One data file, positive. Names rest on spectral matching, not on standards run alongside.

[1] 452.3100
452.311;999 C24H42N3O5+ precursor / 406.306;246 C23H40N3O3+ / 344.015;29 / 205.111;26 / 156.077;277 C6H10N3O2+ / 140.070;25 C7H10NO2+ / 121.101;28 C9H13+ / 112.087;51 C5H10N3+ / 110.071;484 C5H8N3+ / 97.101;31 C7H13+ / 95.086;22 C7H11+ / 95.060;27 C5H7N2+ / 93.070;20 C7H9+ / 86.066;22 / 83.061;24 C4H7N2+ / 81.070;24 C6H9+
-> Likely formula C24H41N3O5 ([M+H]+, ion C24H42N3O5+). Likely class: Carboxylic acids and derivatives. tR 249 s.
Candidates for C24H41N3O5 [M+H]+, with the chance of each: 12% O=C(O)CCCCCCCCCCCCCCCCC(=O)NC(Cc1cnc[nH]1)C(=O)O (in silico); 4% O=C(CCCCCCCC1OC1CCCCCCCCO)NC(Cc1cnc[nH]1)C(=O)O (in silico); 84% not listed

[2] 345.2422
345.242;904 C22H33O3+ precursor / 328.235;110 / 327.231;999 C22H31O2+ / 309.220;243 C22H29O+ / 299.236;286 C21H31O+ / 281.227;230 C21H29+ / 271.204;363 C19H27O+ / 254.200;80 / 253.195;773 C19H25+ / 199.148;79 C15H19+ / 185.133;69 C14H17+ / 175.147;68 C13H19+ / 173.132;128 C13H17+ / 171.117;94 C13H15+ / 167.108;73 / 161.133;210 C12H17+ / 159.117;699 C12H15+ / 147.117;217 C11H15+ / 145.101;226 C11H13+ / 135.117;108 C10H15+ / 133.101;205 C10H13+ / 131.086;132 C10H11+ / 121.101;233 C9H13+ / 107.085;106 C8H11+ / 105.070;308 C8H9+ / 95.085;198 C7H11+ / 91.054;80 C7H7+ / 81.070;82 C6H9+
-> The ion is C22H33O3+. tR 250 s.
Candidates, with the chance of each: 17% Dinorhyocholic acid, CC(C(=O)O)C1CCC2C3C(O)C(O)C4CC(O)CCC4(C)C3CCC12C as [M+H-2H2O]+; 9% CC1C(=O)OC2CC3C4CCC5CC6OC6CC5(C)C4CCC3(C)C21 as [M+H]+; 7% CC1C(=O)OC2CC3C4CCC5CC(O)C(O)CC5(C)C4CCC3(C)C21 as [M+H-H2O]+; 4% CC(C(=O)O)C1CCC2C3CC(=O)C45CC4CCC5(C)C3CCC12C as [M+H]+; 4% CC1C(=O)OC2CC3C4CCC5CC(=O)CCC5(C)C4CCC3(C)C21 as [M+H]+; 59% not listed

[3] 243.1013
243.101;95 C15H15O3+ precursor / 149.059;66 C9H9O2+ (piece *C1COc2cc(O)ccc2C1) / 134.068;54 / 133.065;999 C9H9O+ / 123.044;794 C7H7O2+ / 107.049;524 C7H7O+ hydroxybenzyl / 105.070;104 C8H9+
-> Neutral formula C15H14O3 ([M+H]+); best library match Equol, SMILES Oc1ccc(C2COc3cc(O)ccc3C2)cc1. Belongs to Phenylpropanoids and polyketides / Isoflavonoids. tR 251 s.

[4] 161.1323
161.132;999 C12H17+ precursor / 138.034;66 / 133.101;213 C10H13+ / 119.085;560 C9H11+ / 117.141;30 / 105.070;424 C8H9+ / 93.070;28 C7H9+ / 91.054;119 C7H7+ / 84.960;49 / 69.070;33 C5H9+ / 67.054;42 C5H7+
-> The ion is C12H17+. Possibly an in-source product of scan 2. tR 253 s.

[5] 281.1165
281.117;200 C18H17O3+ precursor / 263.106;158 C18H15O2+ / 245.096;62 C18H13O+ / 149.060;93 C9H9O2+ / 134.068;45 / 133.065;999 C9H9O+ / 107.049;63 C7H7O+ / 105.070;34
-> The ion is C18H17O3+. tR 254 s.
Candidates for C18H18O4 [M+H-H2O]+, with the chance of each: 30% Enterolactone, O=C1OCC(Cc2cccc(O)c2)C1Cc1cccc(O)c1; 70% not listed

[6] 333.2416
333.242;999 C21H33O3+ precursor / 315.232;82 C21H31O2+ / 297.221;102 C21H29O+ / 279.210;108 C21H27+ / 269.226;49 C20H29+ / 185.132;72 C14H17+ / 175.147;80 C13H19+ / 173.133;61 C13H17+ / 171.117;49 C13H15+ / 161.132;178 C12H17+ / 159.117;115 C12H15+ / 149.132;196 C11H17+ / 147.117;148 C11H15+ / 145.101;90 C11H13+ / 135.116;161 C10H15+ / 135.080;47 C9H11O+ / 133.101;110 C10H13+ / 131.085;65 C10H11+ / 121.101;105 C9H13+ / 119.086;86 C9H11+ / 109.101;51 C8H13+ / 107.085;179 C8H11+ / 105.070;103 C8H9+ / 95.085;91 C7H11+ / 93.070;135 C7H9+ / 81.070;133 C6H9+ / 79.054;73 C6H7+ / 67.055;53 C5H7+
-> Likely formula C21H32O3 ([M+H]+, ion C21H33O3+). Likely class: Steroids and steroid derivatives. tR 255 s.
Candidates for C21H32O3 [M+H]+, with the chance of each: 9% CC12CCC(O)CC1CCC1C2CCC2(C)C(=CC=O)CCC12O; 7% CC12CCC3C(CCC4CC(O)CCC43C)C1CC=C2C(=O)CO (in silico); 6% CC(=O)C1=CC(O)C2C3CCC4CC(O)CCC4(C)C3CCC12C; 6% Alfaxalone, CC(=O)C1CCC2C3CCC4CC(O)CCC4(C)C3C(=O)CC12C; 3% CC(=O)C12OC1CC1C3CCC4CC(O)CCC4(C)C3CCC12C; 69% not listed

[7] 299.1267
299.127;80 C18H19O4+ precursor / 281.117;142 C18H17O3+ / 263.106;196 C18H15O2+ / 245.096;69 C18H13O+ / 235.111;72 C17H15O+ / 161.059;30 C10H9O2+ / 159.080;51 C11H11O+ / 149.060;66 C9H9O2+ / 145.065;58 C10H9O+ / 134.068;42 / 133.065;999 C9H9O+ / 121.065;44 C8H9O+ / 107.049;703 C7H7O+ (piece *Cc1cccc(O)c1) / 105.070;36 C8H9+
-> [M+H]+ of Enterolactone (C18H18O4); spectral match. O=C1OCC(Cc2cccc(O)c2)C1Cc1cccc(O)c1. tR 256 s.

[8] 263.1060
263.106;999 C18H15O2+ precursor / 250.868;46 / 248.083;75 C17H12O2+• / 245.095;535 C18H13O+ / 235.112;208 C17H15O+ / 217.102;94 C17H13+ / 201.168;50 / 135.045;52 C8H7O2+ / 107.049;65 C7H7O+ / 82.098;43 / 77.035;44
-> The ion is C18H15O2+. tR 256 s.

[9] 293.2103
293.210;999 C18H29O3+ precursor / 275.201;194 C18H27O2+ / 265.216;97 C17H29O2+ / 247.206;112 / 168.102;96 / 153.091;101 C9H13O2+ / 151.112;159 C10H15O+ / 149.096;164 C10H13O+ / 147.117;130 C11H15+ / 145.101;110 C11H13+ / 135.117;173 C10H15+ / 133.101;205 C10H13+ / 131.086;119 C10H11+ / 123.117;101 C9H15+ / 121.101;253 C9H13+ / 119.086;110 C9H11+ / 109.101;310 C8H13+ / 107.085;215 C8H11+ / 105.070;92 C8H9+ / 95.085;408 C7H11+ / 93.070;306 C7H9+ / 91.054;100 C7H7+ / 83.086;103 C6H11+ / 81.070;519 C6H9+ / 79.054;270 C6H7+ / 69.070;187 C5H9+ / 67.055;353 C5H7+ / 55.055;144 C4H7+
-> The ion is C18H29O3+. Likely class: Fatty Acyls. tR 257 s.

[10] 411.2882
411.289;999 C27H39O3+ precursor / 365.285;67 / 276.206;53 / 251.179;101 C19H23+ / 242.846;45 / 237.163;46 C18H21+ / 225.163;84 C17H21+ / 211.147;84 C16H19+ / 199.148;63 C15H19+ / 197.133;65 C15H17+ / 185.132;82 C14H17+ / 183.116;63 C14H15+ / 173.132;56 C13H17+ / 171.117;96 C13H15+ / 169.100;91 C13H13+ / 159.116;149 C12H15+ / 157.101;194 C12H13+ / 155.085;70 C12H11+ / 145.101;191 C11H13+ / 121.101;50 C9H13+ / 119.085;46 C9H11+ / 113.096;61 C7H13O+ / 107.085;45 C8H11+ / 105.070;59 C8H9+ / 101.060;60 C5H9O2+ / 95.086;71 C7H11+ / 93.070;86 C7H9+ / 81.070;100 C6H9+
-> The ion is C27H39O3+. Likely class: Steroids and steroid derivatives. tR 257 s.

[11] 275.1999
275.200;999 C18H27O2+ precursor / 257.189;135 C18H25O+ / 232.122;44 / 229.195;41 C17H25+ / 177.127;49 C12H17O+ / 161.132;46 C12H17+ / 159.117;49 C12H15+ / 149.096;131 C10H13O+ / 147.117;169 C11H15+ / 145.101;120 C11H13+ / 135.825;35 / 135.116;52 C10H15+ / 135.080;61 C9H11O+ / 133.101;204 C10H13+ / 131.085;109 C10H11+ / 121.101;110 C9H13+ / 119.085;164 C9H11+ / 117.070;45 C9H9+ / 107.085;47 C8H11+ / 105.070;172 C8H9+ / 95.086;152 C7H11+ / 93.070;115 C7H9+ / 91.054;256 C7H7+ / 81.070;114 C6H9+ / 79.054;109 C6H7+ / 69.070;32 C5H9+ / 67.054;105 C5H7+ / 55.055;36 C4H7+
-> The ion is C18H27O2+. Likely class: Fatty Acyls. tR 257 s.

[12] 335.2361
335.236;999 C24H31O+ precursor / 317.226;228 C24H29+ / 307.239;38 / 253.160;25 / 235.148;29 C18H19+ / 227.143;30 C16H19O+ / 223.148;39 C17H19+ / 221.133;32 C17H17+ / 211.148;42 C16H19+ / 209.132;36 C16H17+ / 159.117;42 C12H15+ / 157.102;34 C12H13+ / 151.112;27 C10H15O+ / 145.101;35 C11H13+ / 143.085;24 C11H11+ / 125.096;37 C8H13O+ / 123.117;21 C9H15+ / 121.101;23 C9H13+ / 107.086;28 C8H11+ / 95.085;87 C7H11+ / 93.070;23 C7H9+ / 81.070;31 C6H9+ / 67.054;23 C5H7+ / 51.065;16
-> The ion is C24H31O+. tR 257 s.

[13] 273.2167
273.217;176 C14H29N2O3+ precursor / 257.193;86 / 256.190;999 C14H26NO3+ / 255.208;80 / 227.211;105 C13H27N2O+ / 210.185;157 C13H24NO+ / 151.148;33 / 109.101;31 / 105.066;569 C3H9N2O2+ / 95.085;194 C7H11+ / 88.039;276 C3H6NO2+ / 81.070;78 C6H9+ / 59.061;160 C2H7N2+
-> Likely formula C14H28N2O3 ([M+H]+, ion C14H29N2O3+). tR 260 s.

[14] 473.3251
473.327;999 C29H45O5+ precursor / 455.317;237 / 437.303;133 C29H41O3+ / 265.143;440 C15H21O4+ / 247.132;565 C15H19O3+ / 239.126;96 / 233.153;113 C15H21O2+ / 221.118;353 / 203.180;130 C15H23+ / 201.164;125 C15H21+ / 201.127;518 C14H17O+ / 199.148;125 C15H19+ / 189.164;94 C14H21+ / 187.148;254 C14H19+ / 185.133;286 C14H17+ / 175.111;449 C12H15O+ / 173.133;114 C13H17+ / 163.148;110 C12H19+ / 161.097;231 C11H13O+ / 159.117;148 C12H15+ / 157.102;121 C12H13+ / 147.117;130 C11H15+ / 133.101;216 C10H13+ / 121.101;99 C9H13+ / 119.086;299 C9H11+ / 107.085;143 C8H11+ / 95.086;249 C7H11+ / 93.070;104 C7H9+
-> The ion is C29H45O5+. Likely class: Prenol lipids. tR 261 s.

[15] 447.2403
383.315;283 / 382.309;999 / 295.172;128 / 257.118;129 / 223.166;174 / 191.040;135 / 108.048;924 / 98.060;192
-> Unassigned. tR 263 s.

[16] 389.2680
389.268;471 C24H37O4+ precursor / 371.258;512 C24H35O3+ / 354.251;67 / 353.247;999 C24H33O2+ / 335.236;297 C24H31O+ / 317.226;170 C24H29+ / 247.168;59 C16H23O2+ / 229.158;111 C16H21O+ / 225.164;144 C17H21+ / 211.148;153 C16H19+ / 197.133;172 C15H17+ / 185.133;65 C14H17+ / 183.116;70 C14H15+ / 173.132;118 C13H17+ / 171.117;139 C13H15+ / 159.117;183 C12H15+ / 157.101;223 C12H13+ / 147.117;167 C11H15+ / 145.101;132 C11H13+ / 133.101;155 C10H13+ / 121.101;123 C9H13+ / 119.086;153 C9H11+ / 109.102;65 C8H13+ / 107.085;67 C8H11+ / 101.059;63 C5H9O2+ / 95.085;270 C7H11+ / 93.070;111 C7H9+ / 81.070;128 C6H9+
-> The ion is C24H37O4+. Likely class: Steroids and steroid derivatives. tR 265 s.

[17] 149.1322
149.132;999 C11H17+ precursor / 121.101;368 C9H13+ / 121.065;209 / 121.028;25 / 107.085;538 C8H11+ / 105.070;31 C8H9+ / 95.085;40 C7H11+ / 93.070;767 C7H9+ / 91.054;69 C7H7+ / 81.070;299 C6H9+ / 79.055;142 C6H7+ / 69.070;105 C5H9+ / 67.054;73 C5H7+
-> The ion is C11H17+. tR 265 s.

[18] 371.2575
371.257;999 C24H35O3+ precursor / 354.249;74 / 353.247;718 C24H33O2+ / 335.237;240 C24H31O+ / 259.167;83 / 229.159;76 C16H21O+ / 219.804;69 / 211.147;130 C16H19+ / 209.131;62 C16H17+ / 171.117;126 C13H15+ / 159.116;108 C12H15+ / 157.101;153 C12H13+ / 133.101;86 C10H13+ / 131.085;77 C10H11+ / 118.099;62 / 109.101;74 C8H13+ / 95.085;115 C7H11+ / 93.069;76 C7H9+
-> The ion is C24H35O3+. Likely class: Steroids and steroid derivatives. Possibly an in-source product of scan 16. tR 266 s.

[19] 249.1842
249.184;999 C16H25O2+ precursor / 231.174;60 C16H23O+ / 223.207;32 / 216.214;30 / 213.163;129 C16H21+ / 185.048;35 / 159.813;31 / 153.091;43 C9H13O2+ / 151.112;58 C10H15O+ / 149.096;35 C10H13O+ / 147.117;68 C11H15+ / 137.096;75 C9H13O+ / 135.117;278 C10H15+ / 135.080;50 C9H11O+ / 133.101;173 C10H13+ / 122.104;32 / 121.101;675 C9H13+ / 119.086;70 C9H11+ / 109.101;34 C8H13+ / 107.085;186 C8H11+ / 95.085;183 C7H11+ / 93.070;339 C7H9+ / 91.054;65 C7H7+ / 83.086;37 C6H11+ / 81.070;132 C6H9+ / 79.054;186 C6H7+ / 71.040;29 / 67.054;137 C5H7+
-> The ion is C16H25O2+. tR 267 s.

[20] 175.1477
175.148;999 C13H19+ precursor / 157.101;23 / 147.117;200 C11H15+ / 146.105;14 / 133.101;331 C10H13+ / 132.089;16 / 131.085;21 C10H11+ / 121.101;14 / 120.089;16 / 119.085;432 C9H11+ / 109.101;17 C8H13+ / 107.085;82 C8H11+ / 105.070;202 C8H9+ / 95.085;116 C7H11+ / 93.070;86 C7H9+ / 91.054;104 C7H7+ / 83.086;17 / 81.070;154 C6H9+ / 79.054;34 C6H7+ / 69.070;41 C5H9+ / 67.055;42 C5H7+ / 55.055;14
-> The ion is C13H19+. tR 269 s.

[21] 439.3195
439.320;999 C29H43O3+ precursor / 421.303;246 / 203.179;152 C15H23+ / 201.163;389 C15H21+ / 199.147;334 C15H19+ / 189.164;151 C14H21+ / 187.148;496 C14H19+ / 185.132;140 C14H17+ / 175.148;378 C13H19+ / 173.132;691 C13H17+ / 171.117;271 C13H15+ / 161.132;389 C12H17+ / 159.117;547 C12H15+ / 157.101;394 C12H13+ / 149.133;316 C11H17+ / 147.117;494 C11H15+ / 145.101;656 C11H13+ / 135.117;155 C10H15+ / 133.101;324 C10H13+ / 131.085;345 C10H11+ / 121.101;301 C9H13+ / 119.086;468 C9H11+ / 109.101;341 C8H13+ / 107.085;524 C8H11+ / 105.070;371 C8H9+ / 95.085;608 C7H11+ / 93.070;340 C7H9+ / 81.070;452 C6H9+
-> Tentative composition C29H43O3+. tR 270 s.

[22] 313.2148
313.215;999 C21H29O2+ precursor / 277.194;77 C21H25+ / 213.163;125 C16H21+ / 199.148;255 C15H19+ / 197.132;57 C15H17+ / 187.148;70 C14H19+ / 185.132;270 C14H17+ / 183.117;66 C14H15+ / 173.132;192 C13H17+ / 171.116;855 C13H15+ / 169.101;57 C13H13+ / 159.117;347 C12H15+ / 157.101;504 C12H13+ / 156.093;63 / 145.101;283 C11H13+ / 143.085;83 C11H11+ / 137.096;60 C9H13O+ / 133.101;630 C10H13+ / 131.085;72 C10H11+ / 127.075;59 C7H11O2+ / 121.101;63 C9H13+ / 119.085;745 C9H11+ / 109.101;95 C8H13+ / 107.085;65 C8H11+ / 95.085;167 C7H11+ / 93.070;66 C7H9+ / 85.065;72 C5H9O+ / 81.070;112 C6H9+
-> Tentative composition C21H29O2+. tR 270 s.

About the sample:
Sample origin: Rattus norvegicus
Instrument: Q Exactive
Material: cecum
Extract: 50% MeOH
Method: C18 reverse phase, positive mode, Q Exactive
Setting: site MI
Title: CMI - SEED - Cecum Metabolomics
Tags: rat, cecum, SEED, CMI
